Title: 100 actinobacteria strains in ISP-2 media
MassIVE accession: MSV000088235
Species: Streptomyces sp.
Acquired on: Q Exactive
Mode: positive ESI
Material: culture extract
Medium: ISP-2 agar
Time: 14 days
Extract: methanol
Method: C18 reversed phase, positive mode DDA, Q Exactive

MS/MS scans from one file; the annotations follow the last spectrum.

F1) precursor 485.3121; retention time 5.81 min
120.0808 : 65
175.0865 : 6 (C10H11N2O+)
197.1648 : 10 (C11H21N2O+)
225.1598 : 17 (C12H21N2O2+)
231.1492 : 47 (C14H19N2O+)
245.1285 : 5 (C14H17N2O2+)
259.1441 : 97 (C15H19N2O2+)
260.1477 : 9
273.1235 : 6 (C15H17N2O3+)
344.2333 : 29 (C20H30N3O2+ (loss of C7H11NO2))
354.2177 : 15 (C21H28N3O2+ (loss of C6H13NO2))
372.2282 : 100 (C21H30N3O3+ (loss of C6H11NO))
373.2315 : 15
457.3174 : 25 (C26H41N4O3+ (loss of CO))
458.3202 : 6
485.3123 : 21 (C27H41N4O4+ (precursor))
F2) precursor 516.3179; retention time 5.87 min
120.0808 : 16
199.1805 : 9 (C11H23N2O+)
211.1441 : 5 (C11H19N2O2+)
227.1181 : 6 (C14H15N2O+)
227.1755 : 10 (C12H23N2O2+)
233.1650 : 28 (C14H21N2O+)
239.1391 : 15 (C12H19N2O3+)
245.1286 : 41 (C14H17N2O2+)
255.1127 : 10 (C15H15N2O2+)
261.1237 : 13 (C14H17N2O3+)
261.1599 : 32 (C15H21N2O2+)
271.1080 : 5 (C15H15N2O3+)
273.1235 : 100 (C15H17N2O3+)
274.1269 : 8
289.1184 : 18 (C15H17N2O4+)
290.1220 : 7
340.2021 : 14 (C20H26N3O2+ (loss of C7H16N2O3))
341.1859 : 5 (C20H25N2O3+ (loss of C7H17N3O2))
352.2232 : 6 (C18H30N3O4+ (loss of C9H12N2O))
368.1973 : 16 (C21H26N3O3+ (loss of C6H16N2O2))
374.2443 : 5 (C21H32N3O3+ (loss of C6H10N2O2))
386.2077 : 25 (C21H28N3O4+ (loss of C6H14N2O))
F3) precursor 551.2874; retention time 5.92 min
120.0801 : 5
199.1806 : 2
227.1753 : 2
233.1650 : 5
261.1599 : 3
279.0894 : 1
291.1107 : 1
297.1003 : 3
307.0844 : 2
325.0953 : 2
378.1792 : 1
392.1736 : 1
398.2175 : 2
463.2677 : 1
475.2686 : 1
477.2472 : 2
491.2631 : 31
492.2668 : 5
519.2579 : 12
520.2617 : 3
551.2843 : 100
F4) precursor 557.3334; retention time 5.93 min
120.0808 : 28
141.1023 : 23 (C7H13N2O+)
156.1021 : 18 (C8H14NO2+)
167.0704 : 18 (C9H11O3+)
184.0969 : 32 (C9H14NO3+)
199.1805 : 20 (C11H23N2O+)
227.1756 : 18 (C12H23N2O2+)
233.1650 : 100 (C14H21N2O+)
234.1682 : 7
261.1599 : 90 (C15H21N2O2+)
262.1635 : 10
268.1330 : 5 (C17H18NO2+)
269.1860 : 12 (C14H25N2O3+)
285.1598 : 54 (C17H21N2O2+)
295.1431 : 5 (C18H19N2O2+)
297.1810 : 39 (C15H25N2O4+)
313.1547 : 74 (C18H21N2O3+)
314.1578 : 8
398.2442 : 11 (C23H32N3O3+ (loss of C7H13NO3))
408.2285 : 13 (C24H30N3O3+ (loss of C6H15NO3))
410.2644 : 6 (C21H36N3O5+ (loss of C9H9NO))
426.2386 : 17 (C24H32N3O4+ (loss of C6H13NO2))
F5) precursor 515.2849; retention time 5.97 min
120.0808 : 30
123.0416 : 13
199.1804 : 14 (C11H23N2O+)
209.1284 : 16 (C11H17N2O2+)
227.1754 : 13 (C12H23N2O2+)
233.1650 : 50 (C14H21N2O+)
237.1233 : 12 (C12H17N2O3+)
239.1389 : 16 (C12H19N2O3+)
243.1130 : 22 (C14H15N2O2+)
245.1285 : 35 (C14H17N2O2+)
255.1127 : 9 (C15H15N2O2+)
261.1234 : 46 (C14H17N2O3+)
261.1599 : 36 (C15H21N2O2+)
271.1077 : 40 (C15H15N2O3+)
273.1234 : 100 (C15H17N2O3+)
289.1184 : 79 (C15H17N2O4+)
340.2020 : 11 (C20H26N3O2+ (loss of C7H13NO4))
356.1975 : 11 (C20H26N3O3+ (loss of C7H13NO3))
368.1967 : 19 (C21H26N3O3+ (loss of C6H13NO3))
374.2076 : 19 (C20H28N3O4+ (loss of C7H11NO2))
384.1916 : 12 (C21H26N3O4+ (loss of C6H13NO2))
386.2075 : 26 (C21H28N3O4+ (loss of C6H11NO2))
F6) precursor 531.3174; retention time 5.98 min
120.0808 : 29
199.1805 : 14 (C11H23N2O+)
211.1441 : 9 (C11H19N2O2+)
227.1755 : 21 (C12H23N2O2+)
233.1650 : 66 (C14H21N2O+)
239.1391 : 12 (C12H19N2O3+)
245.1288 : 7 (C14H17N2O2+)
259.1442 : 28 (C15H19N2O2+)
261.1599 : 100 (C15H21N2O2+)
262.1635 : 7
273.1237 : 15 (C15H17N2O3+)
277.1548 : 27 (C15H21N2O3+)
287.1391 : 55 (C16H19N2O3+)
289.1183 : 14 (C15H17N2O4+)
305.1497 : 36 (C16H21N2O4+)
316.1657 : 6 (C17H22N3O3+)
340.2022 : 11 (C20H26N3O2+ (loss of C8H17NO4))
356.1973 : 7 (C20H26N3O3+ (loss of C8H17NO3))
357.2007 : 8 (C17H29N2O6+ (loss of C11H14N2))
372.2284 : 19 (C21H30N3O3+ (loss of C7H13NO3))
374.2442 : 14 (C21H32N3O3+ (loss of C7H11NO3))
400.2234 : 15 (C22H30N3O4+ (loss of C6H13NO2))
F7) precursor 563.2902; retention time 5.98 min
101.0597 : 9 (C5H9O2+)
115.0754 : 9 (C6H11O2+)
120.0808 : 72
123.0805 : 14 (C8H11O+)
175.0866 : 11 (C10H11N2O+)
199.1805 : 43 (C11H23N2O+)
227.1755 : 34 (C12H23N2O2+)
233.1650 : 100 (C14H21N2O+)
257.1315 : 11
261.1599 : 71 (C15H21N2O2+)
275.1423 : 13
285.1268 : 12
291.1162 : 58
303.1374 : 16
309.1268 : 39
316.1656 : 19 (C17H22N3O3+)
319.1111 : 60 (C16H19N2O3S+)
333.1451 : 16 (C17H21N2O5+)
337.1217 : 40 (C16H21N2O4S+)
386.1890 : 14 (C21H28N3O2S+ (loss of C7H15NO4))
404.2001 : 51 (C21H30N3O3S+ (loss of C7H13NO3))
432.1942 : 14 (C22H30N3O4S+ (loss of C6H13NO2))
F8) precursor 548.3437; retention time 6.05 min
120.0808 : 16
199.1806 : 8 (C11H23N2O+)
227.1755 : 18 (C12H23N2O2+)
233.1650 : 46 (C14H21N2O+)
239.1391 : 13 (C12H19N2O3+)
245.1285 : 8 (C14H17N2O2+)
259.1443 : 18 (C15H19N2O2+)
261.1599 : 100 (C15H21N2O2+)
262.1635 : 9
273.1235 : 18 (C15H17N2O3+)
277.1550 : 18 (C15H21N2O3+)
287.1392 : 53 (C16H19N2O3+)
305.1498 : 32 (C16H21N2O4+)
329.2222 : 9 (C20H29N2O2+)
340.2024 : 12 (C20H26N3O2+)
352.2232 : 10 (C18H30N3O4+ (loss of C10H16N2O2))
368.1974 : 11 (C23H28O4+•)
372.2285 : 25 (C21H30N3O3+ (loss of C7H16N2O3))
374.2441 : 27 (C21H32N3O3+ (loss of C7H14N2O3))
386.2081 : 10 (C21H28N3O4+ (loss of C7H18N2O2))
400.2234 : 36 (C22H30N3O4+ (loss of C6H16N2O2))
453.2863 : 9 (C26H37N4O3+ (loss of C2H9NO3))
F9) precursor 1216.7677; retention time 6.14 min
1112.7562 : 6 (C59H106N3O16+ (loss of C3H4O4))
1136.7583 : 17 (C61H106N3O16+ (loss of CH4O4))
1137.7623 : 5
1154.7673 : 45 (C61H108N3O17+ (loss of CH2O3))
1155.7703 : 13
1172.7769 : 87 (C61H110N3O18+ (loss of CO2))
1173.7808 : 22
1180.7456 : 15 (C62H106N3O18+ (loss of 2 H2O))
1181.7498 : 4
1198.7559 : 38 (C62H108N3O19+ (loss of H2O))
1199.7603 : 9
1216.7678 : 100 (C62H110N3O20+ (precursor))
F10) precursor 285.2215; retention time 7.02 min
107.0856 : 3 (C8H11+ (loss of C12H18O))
109.0648 : 2 (C7H9O+ (loss of C13H20))
109.1012 : 3 (C8H13+ (loss of C12H16O))
113.0596 : 4
121.1010 : 3 (C9H13+ (loss of C11H16O))
123.0805 : 5 (C8H11O+ (loss of C12H18))
123.1168 : 2 (C9H15+ (loss of C11H14O))
133.1012 : 3 (C10H13+ (loss of C10H16O))
159.1169 : 2 (C12H15+ (loss of C8H14O))
173.1327 : 4 (C13H17+ (loss of C7H12O))
185.1323 : 2 (C14H17+ (loss of C6H12O))
187.1482 : 3 (C14H19+ (loss of C6H10O))
189.1275 : 3 (C13H17O+ (loss of C7H12))
197.1326 : 7 (C15H17+ (loss of C5H12O))
211.1484 : 2 (C16H19+ (loss of C4H10O))
215.1435 : 2 (C15H19O+ (loss of C5H10))
221.1901 : 3 (C15H25O+ (loss of C5H4))
225.1642 : 2 (C17H21+ (loss of C3H8O))
227.1797 : 5 (C17H23+ (loss of C3H6O))
267.2108 : 46 (C20H27+ (loss of H2O))
268.2145 : 6
285.2215 : 100 (C20H29O+ (precursor))

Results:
F1 (485.3121): Ion formula C27H41N4O4+; adduct and structure open. Likely class: Carboxylic acids and derivatives. Estimated probability 0.99.
F2 (516.3179): Ion C27H42N5O5+, likely [M+NH4]+ of C27H38N4O5; structure open. Likely class: Carboxylic acids and derivatives.
F3 (551.2874): Unassigned.
F4 (557.3334): Ion formula C30H45N4O6+; adduct and structure open.
F5 (515.2849): Ion C27H39N4O6+, likely [M+H]+ of C27H38N4O6; structure open. Likely class: Carboxylic acids and derivatives.
F6 (531.3174): Ion C28H43N4O6+, likely [M+H]+ of C28H42N4O6; structure open.
F7 (563.2902): Ion C28H43N4O6S+, likely [M+H]+ of C28H42N4O6S; structure open. Estimated probability 0.96.
F8 (548.3437): Ion C28H46N5O6+, likely [M+NH4]+ of C28H42N4O6; structure open.
F9 (1216.7677): Ion C62H110N3O20+, likely [M+H]+ of C62H109N3O20; structure open.
Structure candidates for C62H109N3O20 [M+H]+, most likely first: Malolactomycin C, CNC(=N)NCCCCCC=C(C)CC(C)C1OC(=O)C(C)C(O)C(C)=CCC(O)C(C)C(O)CC(O)C(C)C(O)CCC(C)C(O)CC2(O)OC(CC(OC(=O)CC(=O)O)CC(O)CC(O)CC(O)C(C)C(O)C=CC=CC1C)CC(O)C2O (0.46); CNC(=N)NCCCCCC=C(C)CC(C)C1OC(=O)C(C)C(O)C(C)=CCC(O)C(C)C(O)CC(O)C(C)C(O)CCC(C)C(O)CC2(O)OC(CC(O)CC(OC(=O)CC(=O)O)CC(O)CC(O)C(C)C(O)C=CC=CC1C)CC(O)C2O (in silico) (0.04); something else (0.50)
F10 (285.2215): Ion formula C20H29O+; adduct and structure open.
